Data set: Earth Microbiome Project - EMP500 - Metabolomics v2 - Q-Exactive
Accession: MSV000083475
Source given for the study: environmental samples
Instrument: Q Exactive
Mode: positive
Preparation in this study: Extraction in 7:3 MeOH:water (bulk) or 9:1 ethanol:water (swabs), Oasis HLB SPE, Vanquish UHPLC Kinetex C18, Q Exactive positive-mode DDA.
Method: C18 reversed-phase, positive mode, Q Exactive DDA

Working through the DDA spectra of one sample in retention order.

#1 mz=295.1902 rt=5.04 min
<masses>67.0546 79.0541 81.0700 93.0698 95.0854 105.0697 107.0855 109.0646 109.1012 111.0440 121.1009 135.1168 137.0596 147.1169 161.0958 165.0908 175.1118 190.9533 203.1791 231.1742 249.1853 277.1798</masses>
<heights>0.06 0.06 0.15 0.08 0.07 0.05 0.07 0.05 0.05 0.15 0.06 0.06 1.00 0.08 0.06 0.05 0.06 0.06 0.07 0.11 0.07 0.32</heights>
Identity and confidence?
Composition C17H27O4+; not identified further.
Assigned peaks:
- 67.0546 C5H7+
- 79.0541 C6H7+
- 81.0700 C6H9+
- 93.0698 C7H9+
- 95.0854 C7H11+
- 105.0697 C8H9+
- 107.0855 C8H11+
- 109.0646 C7H9O+
- 109.1012 C8H13+
- 111.0440 C6H7O2+
- 121.1009 C9H13+
- 135.1168 C10H15+
- 137.0596 C8H9O2+
- 147.1169 C11H15+
- 161.0958 C11H13O+
- 165.0908 C10H13O2+
- 175.1118 C12H15O+
- 203.1791 C15H23+ loss of C2H4O4
- 231.1742 C16H23O+ loss of CH2O2 + H2O
- 249.1853 C16H25O2+ loss of CH2O2
- 277.1798 C17H25O3+ loss of H2O

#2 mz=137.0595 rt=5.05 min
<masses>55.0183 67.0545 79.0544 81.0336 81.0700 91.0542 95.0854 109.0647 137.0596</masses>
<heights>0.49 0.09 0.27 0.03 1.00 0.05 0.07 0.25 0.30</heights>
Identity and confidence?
Level 3: related to the [M+H]+ ion of 4-Methylcatechol, Cc1ccc(O)c(O)c1, with +C (+12.0000 Da). So [M+H]+ of C8H8O2. Treat the relationship as a lead only. Possibly an in-source product of 1.
Assigned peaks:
- 55.0183 C3H3O+ loss of C5H6O
- 67.0545 C5H7+ loss of C3H2O2
- 79.0544 C6H7+ loss of C2H2O2
- 81.0336 C5H5O+ loss of C3H4O
- 81.0700 C6H9+ loss of C2O2
- 91.0542 C7H7+ loss of CH2O2
- 109.0647 C7H9O+ loss of CO
- 137.0596 precursor

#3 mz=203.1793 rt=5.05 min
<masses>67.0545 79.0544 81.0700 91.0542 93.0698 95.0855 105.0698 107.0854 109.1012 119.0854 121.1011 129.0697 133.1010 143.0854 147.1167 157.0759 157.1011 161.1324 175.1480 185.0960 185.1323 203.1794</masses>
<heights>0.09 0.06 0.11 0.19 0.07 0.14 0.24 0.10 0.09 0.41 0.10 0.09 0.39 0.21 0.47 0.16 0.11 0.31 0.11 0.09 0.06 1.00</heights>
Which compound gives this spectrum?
Composition C15H23+; not identified further.
Assigned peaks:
- 67.0545 C5H7+
- 79.0544 C6H7+
- 81.0700 C6H9+
- 91.0542 C7H7+
- 93.0698 C7H9+
- 95.0855 C7H11+
- 105.0698 C8H9+ loss of C7H14
- 107.0854 C8H11+ loss of C7H12
- 109.1012 C8H13+ loss of C7H10
- 119.0854 C9H11+ loss of C6H12
- 121.1011 C9H13+ loss of C6H10
- 133.1010 C10H13+ loss of C5H10
- 147.1167 C11H15+ loss of C4H8
- 161.1324 C12H17+ loss of C3H6
- 175.1480 C13H19+ loss of C2H4
- 203.1794 precursor

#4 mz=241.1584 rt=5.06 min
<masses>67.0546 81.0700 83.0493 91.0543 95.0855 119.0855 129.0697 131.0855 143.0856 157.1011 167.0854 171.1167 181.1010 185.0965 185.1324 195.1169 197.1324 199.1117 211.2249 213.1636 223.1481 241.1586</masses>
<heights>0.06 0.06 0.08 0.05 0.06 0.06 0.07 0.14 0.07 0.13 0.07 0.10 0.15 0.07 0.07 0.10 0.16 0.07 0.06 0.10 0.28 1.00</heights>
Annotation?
Composition C17H21O+; not identified further.
Assigned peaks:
- 67.0546 C5H7+
- 81.0700 C6H9+
- 83.0493 C5H7O+
- 91.0543 C7H7+
- 95.0855 C7H11+
- 119.0855 C9H11+
- 129.0697 C10H9+
- 131.0855 C10H11+
- 143.0856 C11H11+ loss of C6H10O
- 157.1011 C12H13+ loss of C5H8O
- 167.0854 C13H11+ loss of C4H10O
- 171.1167 C13H15+ loss of C4H6O
- 181.1010 C14H13+ loss of C3H8O
- 185.0965 C13H13O+ loss of C4H8
- 185.1324 C14H17+ loss of C3H4O
- 195.1169 C15H15+ loss of C2H6O
- 197.1324 C15H17+ loss of C2H4O
- 199.1117 C14H15O+ loss of C3H6
- 213.1636 C16H21+ loss of CO
- 223.1481 C17H19+ loss of H2O
- 241.1586 precursor

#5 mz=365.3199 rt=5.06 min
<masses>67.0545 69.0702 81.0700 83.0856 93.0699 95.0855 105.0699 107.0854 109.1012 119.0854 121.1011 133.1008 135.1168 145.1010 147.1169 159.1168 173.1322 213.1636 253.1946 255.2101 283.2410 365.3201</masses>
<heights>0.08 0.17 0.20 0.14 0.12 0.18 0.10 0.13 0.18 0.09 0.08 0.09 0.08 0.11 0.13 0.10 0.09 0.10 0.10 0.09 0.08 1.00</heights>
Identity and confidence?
Composition C27H41+; not identified further. Class: Steroids and steroid derivatives.
Assigned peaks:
- 67.0545 C5H7+
- 69.0702 C5H9+
- 81.0700 C6H9+
- 83.0856 C6H11+
- 93.0699 C7H9+
- 95.0855 C7H11+
- 105.0699 C8H9+
- 107.0854 C8H11+
- 109.1012 C8H13+
- 119.0854 C9H11+
- 121.1011 C9H13+
- 133.1008 C10H13+
- 135.1168 C10H15+
- 145.1010 C11H13+
- 147.1169 C11H15+
- 159.1168 C12H15+
- 173.1322 C13H17+
- 213.1636 C16H21+
- 253.1946 C19H25+
- 255.2101 C19H27+
- 283.2410 C21H31+ loss of C6H10
- 365.3201 precursor

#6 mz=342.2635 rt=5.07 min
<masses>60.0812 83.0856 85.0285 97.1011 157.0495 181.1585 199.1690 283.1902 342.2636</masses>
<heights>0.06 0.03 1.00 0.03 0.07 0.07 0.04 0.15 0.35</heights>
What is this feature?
acylcarnitine; CAR 12:1; C19H35NO4; [M+H]+. The chain is known only by its carbons and double bonds.
Assigned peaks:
- 60.0812 C3H10N+
- 85.0285 C4H5O2+
- 157.0495 C7H9O4+
- 181.1585 C12H21O+
- 283.1902 C16H27O4+ loss of C3H9N
- 342.2636 precursor

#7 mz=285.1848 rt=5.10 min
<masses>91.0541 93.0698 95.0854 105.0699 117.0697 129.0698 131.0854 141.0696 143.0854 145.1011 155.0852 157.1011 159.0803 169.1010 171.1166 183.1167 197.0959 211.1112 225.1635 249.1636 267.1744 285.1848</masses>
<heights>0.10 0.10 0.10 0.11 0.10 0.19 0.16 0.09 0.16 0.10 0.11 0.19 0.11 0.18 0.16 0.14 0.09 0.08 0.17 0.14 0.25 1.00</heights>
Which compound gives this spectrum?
Composition C19H25O2+; not identified further.
Assigned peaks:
- 91.0541 C7H7+
- 93.0698 C7H9+
- 95.0854 C7H11+
- 105.0699 C8H9+
- 117.0697 C9H9+
- 129.0698 C10H9+
- 131.0854 C10H11+
- 141.0696 C11H9+
- 143.0854 C11H11+
- 145.1011 C11H13+
- 155.0852 C12H11+
- 157.1011 C12H13+
- 159.0803 C11H11O+
- 169.1010 C13H13+
- 171.1166 C13H15+
- 183.1167 C14H15+
- 197.0959 C14H13O+ loss of C5H12O
- 211.1112 C15H15O+ loss of C4H10O
- 225.1635 C17H21+ loss of C2H4O2
- 249.1636 C19H21+ loss of 2 H2O
- 267.1744 C19H23O+ loss of H2O
- 285.1848 precursor

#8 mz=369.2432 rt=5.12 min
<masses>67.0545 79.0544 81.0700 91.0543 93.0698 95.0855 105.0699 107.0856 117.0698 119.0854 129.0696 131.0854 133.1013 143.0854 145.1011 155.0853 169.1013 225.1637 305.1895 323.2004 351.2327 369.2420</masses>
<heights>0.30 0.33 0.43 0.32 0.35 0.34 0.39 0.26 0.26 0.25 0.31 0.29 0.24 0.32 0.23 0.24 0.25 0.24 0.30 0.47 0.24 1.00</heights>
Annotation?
Composition C24H33O3+; not identified further.
Assigned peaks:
- 67.0545 C5H7+
- 79.0544 C6H7+
- 81.0700 C6H9+
- 91.0543 C7H7+
- 93.0698 C7H9+
- 95.0855 C7H11+
- 105.0699 C8H9+
- 107.0856 C8H11+
- 117.0698 C9H9+
- 119.0854 C9H11+
- 129.0696 C10H9+
- 131.0854 C10H11+
- 133.1013 C10H13+
- 143.0854 C11H11+
- 145.1011 C11H13+
- 155.0853 C12H11+
- 169.1013 C13H13+
- 225.1637 C17H21+
- 305.1895 C22H25O+ loss of C2H8O2
- 323.2004 C22H27O2+ loss of C2H6O
- 351.2327 C24H31O2+ loss of H2O
- 369.2420 precursor

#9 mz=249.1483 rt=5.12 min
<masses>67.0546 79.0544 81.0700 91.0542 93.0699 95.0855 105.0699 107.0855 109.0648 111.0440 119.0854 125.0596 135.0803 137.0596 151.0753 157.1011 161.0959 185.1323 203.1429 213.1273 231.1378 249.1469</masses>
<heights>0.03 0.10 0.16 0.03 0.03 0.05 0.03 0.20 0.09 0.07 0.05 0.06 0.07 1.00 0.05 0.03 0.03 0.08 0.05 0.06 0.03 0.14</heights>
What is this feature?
Likely formula C15H20O3 ([M+H]+, ion C15H21O3+).
Assigned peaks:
- 79.0544 C6H7+
- 81.0700 C6H9+
- 95.0855 C7H11+
- 107.0855 C8H11+
- 109.0648 C7H9O+
- 111.0440 C6H7O2+
- 119.0854 C9H11+
- 125.0596 C7H9O2+
- 135.0803 C9H11O+
- 137.0596 C8H9O2+
- 151.0753 C9H11O2+ loss of C6H10O
- 185.1323 C14H17+ loss of CH2O2 + H2O
- 203.1429 C14H19O+ loss of CH2O2
- 213.1273 C15H17O+ loss of 2 H2O
- 249.1469 precursor

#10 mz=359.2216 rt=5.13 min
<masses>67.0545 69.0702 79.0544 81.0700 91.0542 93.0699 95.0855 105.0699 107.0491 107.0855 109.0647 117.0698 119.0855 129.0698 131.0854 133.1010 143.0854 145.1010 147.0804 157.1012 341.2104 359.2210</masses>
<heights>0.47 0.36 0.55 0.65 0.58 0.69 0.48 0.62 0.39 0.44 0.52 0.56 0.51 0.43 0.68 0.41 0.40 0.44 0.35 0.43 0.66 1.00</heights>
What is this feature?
Likely formula C22H30O4 ([M+H]+, ion C22H31O4+).
Assigned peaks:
- 67.0545 C5H7+
- 69.0702 C5H9+
- 79.0544 C6H7+
- 81.0700 C6H9+
- 91.0542 C7H7+
- 93.0699 C7H9+
- 95.0855 C7H11+
- 105.0699 C8H9+
- 107.0491 C7H7O+
- 107.0855 C8H11+
- 109.0647 C7H9O+
- 117.0698 C9H9+
- 119.0855 C9H11+
- 129.0698 C10H9+
- 131.0854 C10H11+
- 133.1010 C10H13+
- 143.0854 C11H11+
- 145.1010 C11H13+
- 147.0804 C10H11O+
- 157.1012 C12H13+
- 341.2104 C22H29O3+ loss of H2O
- 359.2210 precursor
Chance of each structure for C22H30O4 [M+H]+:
- 0.19 Canrenoic acid, CC12CCC(=O)C=C1C=CC1C2CCC2(C)C1CCC2(O)CCC(=O)O
- 0.81 none of these

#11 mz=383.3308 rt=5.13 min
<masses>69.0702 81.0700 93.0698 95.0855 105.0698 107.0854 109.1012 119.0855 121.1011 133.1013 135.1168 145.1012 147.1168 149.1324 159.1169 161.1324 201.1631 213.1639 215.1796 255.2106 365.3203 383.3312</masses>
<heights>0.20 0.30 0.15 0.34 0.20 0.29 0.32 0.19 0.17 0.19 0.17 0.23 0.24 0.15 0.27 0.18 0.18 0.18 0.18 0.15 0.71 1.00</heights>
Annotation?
Composition C27H43O+; not identified further.
Assigned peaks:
- 69.0702 C5H9+
- 81.0700 C6H9+
- 93.0698 C7H9+
- 95.0855 C7H11+
- 105.0698 C8H9+
- 107.0854 C8H11+
- 109.1012 C8H13+
- 119.0855 C9H11+
- 121.1011 C9H13+
- 133.1013 C10H13+
- 135.1168 C10H15+
- 145.1012 C11H13+
- 147.1168 C11H15+
- 149.1324 C11H17+
- 159.1169 C12H15+
- 161.1324 C12H17+
- 201.1631 C15H21+
- 213.1639 C16H21+
- 215.1796 C16H23+
- 255.2106 C19H27+
- 365.3203 C27H41+ loss of H2O
- 383.3312 precursor

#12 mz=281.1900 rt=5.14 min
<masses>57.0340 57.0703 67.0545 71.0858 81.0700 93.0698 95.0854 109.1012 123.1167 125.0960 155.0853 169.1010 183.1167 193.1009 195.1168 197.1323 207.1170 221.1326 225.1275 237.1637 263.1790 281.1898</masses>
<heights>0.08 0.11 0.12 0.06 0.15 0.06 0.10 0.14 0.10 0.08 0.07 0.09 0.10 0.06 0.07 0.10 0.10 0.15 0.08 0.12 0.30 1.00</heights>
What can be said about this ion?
Composition C20H25O+; not identified further.
Assigned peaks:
- 57.0340 C3H5O+
- 57.0703 C4H9+
- 67.0545 C5H7+
- 71.0858 C5H11+
- 81.0700 C6H9+
- 93.0698 C7H9+
- 95.0854 C7H11+
- 109.1012 C8H13+
- 123.1167 C9H15+
- 125.0960 C8H13O+
- 155.0853 C12H11+
- 169.1010 C13H13+
- 183.1167 C14H15+ loss of C6H10O
- 193.1009 C15H13+ loss of C5H12O
- 195.1168 C15H15+ loss of C5H10O
- 197.1323 C15H17+ loss of C5H8O
- 207.1170 C16H15+ loss of C4H10O
- 221.1326 C17H17+ loss of C3H8O
- 225.1275 C16H17O+ loss of C4H8
- 237.1637 C18H21+ loss of C2H4O
- 263.1790 C20H23+ loss of H2O
- 281.1898 precursor

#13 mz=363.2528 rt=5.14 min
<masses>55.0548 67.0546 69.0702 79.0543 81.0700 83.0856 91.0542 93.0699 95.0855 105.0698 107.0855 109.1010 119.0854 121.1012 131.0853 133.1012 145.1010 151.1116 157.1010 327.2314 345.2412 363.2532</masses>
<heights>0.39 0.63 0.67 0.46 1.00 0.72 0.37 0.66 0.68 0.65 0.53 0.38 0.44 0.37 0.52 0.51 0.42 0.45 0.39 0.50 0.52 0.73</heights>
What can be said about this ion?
Composition C22H35O4+; not identified further.
Assigned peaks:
- 55.0548 C4H7+
- 67.0546 C5H7+
- 69.0702 C5H9+
- 79.0543 C6H7+
- 81.0700 C6H9+
- 83.0856 C6H11+
- 91.0542 C7H7+
- 93.0699 C7H9+
- 95.0855 C7H11+
- 105.0698 C8H9+
- 107.0855 C8H11+
- 109.1010 C8H13+
- 119.0854 C9H11+
- 121.1012 C9H13+
- 131.0853 C10H11+
- 133.1012 C10H13+
- 145.1010 C11H13+
- 151.1116 C10H15O+
- 157.1010 C12H13+
- 327.2314 C22H31O2+ loss of 2 H2O
- 345.2412 C22H33O3+ loss of H2O
- 363.2532 precursor
Chance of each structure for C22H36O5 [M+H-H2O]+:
- 0.05 CCCCCC(O)C=CC1C(O)CC2OC(=CCCCC(=O)OCC)CC21
- 0.05 CCCCCC(O)C=CC1C(=O)CC(O)C1CC=CCCCC(=O)OCC
- 0.90 none of these

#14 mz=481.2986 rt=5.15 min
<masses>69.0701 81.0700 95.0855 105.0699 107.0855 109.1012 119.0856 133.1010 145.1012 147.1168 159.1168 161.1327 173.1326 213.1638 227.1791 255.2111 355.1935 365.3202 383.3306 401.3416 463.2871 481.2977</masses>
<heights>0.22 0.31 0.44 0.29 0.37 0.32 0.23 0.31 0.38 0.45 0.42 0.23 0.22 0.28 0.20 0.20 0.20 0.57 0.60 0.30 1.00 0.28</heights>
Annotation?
Composition C27H45O5S+; not identified further.
Assigned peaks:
- 69.0701 C5H9+
- 81.0700 C6H9+
- 95.0855 C7H11+
- 105.0699 C8H9+
- 107.0855 C8H11+
- 109.1012 C8H13+
- 119.0856 C9H11+
- 133.1010 C10H13+
- 145.1012 C11H13+
- 147.1168 C11H15+
- 159.1168 C12H15+
- 161.1327 C12H17+
- 173.1326 C13H17+
- 213.1638 C16H21+
- 227.1791 C17H23+
- 255.2111 C19H27+
- 355.1935 C19H31O4S+
- 383.3306 C27H43O+ loss of H2O4S
- 401.3416 C27H45O2+ loss of SO3
- 463.2871 C27H43O4S+ loss of H2O
- 481.2977 precursor

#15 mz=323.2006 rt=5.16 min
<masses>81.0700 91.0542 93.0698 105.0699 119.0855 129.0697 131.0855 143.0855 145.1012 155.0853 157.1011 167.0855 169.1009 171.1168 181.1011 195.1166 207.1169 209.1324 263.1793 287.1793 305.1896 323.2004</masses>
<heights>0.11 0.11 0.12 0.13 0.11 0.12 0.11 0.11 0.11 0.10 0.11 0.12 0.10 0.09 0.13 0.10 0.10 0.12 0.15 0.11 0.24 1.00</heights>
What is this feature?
Composition C22H27O2+; not identified further.
Assigned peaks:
- 81.0700 C6H9+
- 91.0542 C7H7+
- 93.0698 C7H9+
- 105.0699 C8H9+
- 119.0855 C9H11+
- 129.0697 C10H9+
- 131.0855 C10H11+
- 143.0855 C11H11+
- 145.1012 C11H13+
- 155.0853 C12H11+
- 157.1011 C12H13+
- 167.0855 C13H11+
- 169.1009 C13H13+
- 171.1168 C13H15+
- 181.1011 C14H13+
- 195.1166 C15H15+
- 207.1169 C16H15+
- 209.1324 C16H17+
- 263.1793 C20H23+ loss of C2H4O2
- 287.1793 C22H23+ loss of 2 H2O
- 305.1896 C22H25O+ loss of H2O
- 323.2004 precursor

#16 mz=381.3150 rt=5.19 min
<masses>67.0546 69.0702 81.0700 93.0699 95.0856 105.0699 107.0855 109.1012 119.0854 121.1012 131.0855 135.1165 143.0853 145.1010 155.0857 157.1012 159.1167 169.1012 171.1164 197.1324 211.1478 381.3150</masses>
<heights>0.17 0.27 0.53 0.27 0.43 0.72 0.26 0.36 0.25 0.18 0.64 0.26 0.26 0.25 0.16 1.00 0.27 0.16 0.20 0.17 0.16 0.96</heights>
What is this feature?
Composition C27H41O+; not identified further.
Assigned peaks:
- 67.0546 C5H7+
- 69.0702 C5H9+
- 81.0700 C6H9+
- 93.0699 C7H9+
- 95.0856 C7H11+
- 105.0699 C8H9+
- 107.0855 C8H11+
- 109.1012 C8H13+
- 119.0854 C9H11+
- 121.1012 C9H13+
- 131.0855 C10H11+
- 135.1165 C10H15+
- 143.0853 C11H11+
- 145.1010 C11H13+
- 155.0857 C12H11+
- 157.1012 C12H13+
- 159.1167 C12H15+
- 169.1012 C13H13+
- 171.1164 C13H15+
- 197.1324 C15H17+
- 211.1478 C16H19+
- 381.3150 precursor

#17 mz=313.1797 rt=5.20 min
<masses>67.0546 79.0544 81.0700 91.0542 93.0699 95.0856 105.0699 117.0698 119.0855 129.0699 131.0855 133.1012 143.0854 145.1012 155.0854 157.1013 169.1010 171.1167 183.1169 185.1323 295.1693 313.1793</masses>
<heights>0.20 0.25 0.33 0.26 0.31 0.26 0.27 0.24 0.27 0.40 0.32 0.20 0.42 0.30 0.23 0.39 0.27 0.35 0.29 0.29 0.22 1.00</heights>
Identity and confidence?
Composition C20H25O3+; not identified further.
Assigned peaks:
- 67.0546 C5H7+
- 79.0544 C6H7+
- 81.0700 C6H9+
- 91.0542 C7H7+
- 93.0699 C7H9+
- 95.0856 C7H11+
- 105.0699 C8H9+
- 117.0698 C9H9+
- 119.0855 C9H11+
- 129.0699 C10H9+
- 131.0855 C10H11+
- 133.1012 C10H13+
- 143.0854 C11H11+
- 145.1012 C11H13+
- 155.0854 C12H11+
- 157.1013 C12H13+
- 169.1010 C13H13+
- 171.1167 C13H15+
- 183.1169 C14H15+
- 185.1323 C14H17+
- 295.1693 C20H23O2+ loss of H2O
- 313.1793 precursor

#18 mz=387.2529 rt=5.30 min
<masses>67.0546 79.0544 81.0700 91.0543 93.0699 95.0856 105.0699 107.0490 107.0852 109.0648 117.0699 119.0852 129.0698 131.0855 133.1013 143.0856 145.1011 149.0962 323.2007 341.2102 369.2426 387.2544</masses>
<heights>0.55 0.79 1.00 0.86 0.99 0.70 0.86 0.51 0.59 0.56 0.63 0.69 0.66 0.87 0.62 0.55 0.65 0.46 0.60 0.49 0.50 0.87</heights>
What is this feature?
Composition C24H35O4+; not identified further.
Assigned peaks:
- 67.0546 C5H7+
- 79.0544 C6H7+
- 81.0700 C6H9+
- 91.0543 C7H7+
- 93.0699 C7H9+
- 95.0856 C7H11+
- 105.0699 C8H9+
- 107.0490 C7H7O+
- 107.0852 C8H11+
- 109.0648 C7H9O+
- 117.0699 C9H9+
- 119.0852 C9H11+
- 129.0698 C10H9+
- 131.0855 C10H11+
- 133.1013 C10H13+
- 143.0856 C11H11+
- 145.1011 C11H13+
- 149.0962 C10H13O+
- 323.2007 C22H27O2+ loss of C2H8O2
- 341.2102 C22H29O3+ loss of C2H6O
- 369.2426 C24H33O3+ loss of H2O
- 387.2544 precursor

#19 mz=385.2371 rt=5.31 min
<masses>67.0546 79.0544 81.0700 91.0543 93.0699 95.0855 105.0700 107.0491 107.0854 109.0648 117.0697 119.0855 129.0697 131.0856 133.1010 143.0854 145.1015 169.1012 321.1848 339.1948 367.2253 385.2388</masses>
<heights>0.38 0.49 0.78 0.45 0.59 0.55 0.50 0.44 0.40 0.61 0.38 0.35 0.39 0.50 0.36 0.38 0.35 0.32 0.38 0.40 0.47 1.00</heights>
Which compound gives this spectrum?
Composition C24H33O4+; not identified further.
Assigned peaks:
- 67.0546 C5H7+
- 79.0544 C6H7+
- 81.0700 C6H9+
- 91.0543 C7H7+
- 93.0699 C7H9+
- 95.0855 C7H11+
- 105.0700 C8H9+
- 107.0491 C7H7O+
- 107.0854 C8H11+
- 109.0648 C7H9O+
- 117.0697 C9H9+
- 119.0855 C9H11+
- 129.0697 C10H9+
- 131.0856 C10H11+
- 133.1010 C10H13+
- 143.0854 C11H11+
- 145.1015 C11H13+
- 169.1012 C13H13+
- 321.1848 C22H25O2+ loss of C2H8O2
- 339.1948 C22H27O3+ loss of C2H6O
- 385.2388 precursor

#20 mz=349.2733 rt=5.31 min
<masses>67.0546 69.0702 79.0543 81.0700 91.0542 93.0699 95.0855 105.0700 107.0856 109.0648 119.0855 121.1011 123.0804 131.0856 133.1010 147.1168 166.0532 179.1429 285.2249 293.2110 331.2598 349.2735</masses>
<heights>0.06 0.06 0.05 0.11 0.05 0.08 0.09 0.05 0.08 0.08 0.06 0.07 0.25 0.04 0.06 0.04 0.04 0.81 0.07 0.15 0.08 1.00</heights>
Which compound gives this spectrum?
Composition C22H37O3+; not identified further.
Assigned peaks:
- 67.0546 C5H7+
- 69.0702 C5H9+
- 79.0543 C6H7+
- 81.0700 C6H9+
- 91.0542 C7H7+
- 93.0699 C7H9+
- 95.0855 C7H11+
- 105.0700 C8H9+
- 107.0856 C8H11+
- 109.0648 C7H9O+
- 119.0855 C9H11+
- 121.1011 C9H13+
- 123.0804 C8H11O+
- 131.0856 C10H11+
- 133.1010 C10H13+
- 147.1168 C11H15+
- 179.1429 C12H19O+
- 293.2110 C18H29O3+ loss of C4H8
- 349.2735 precursor
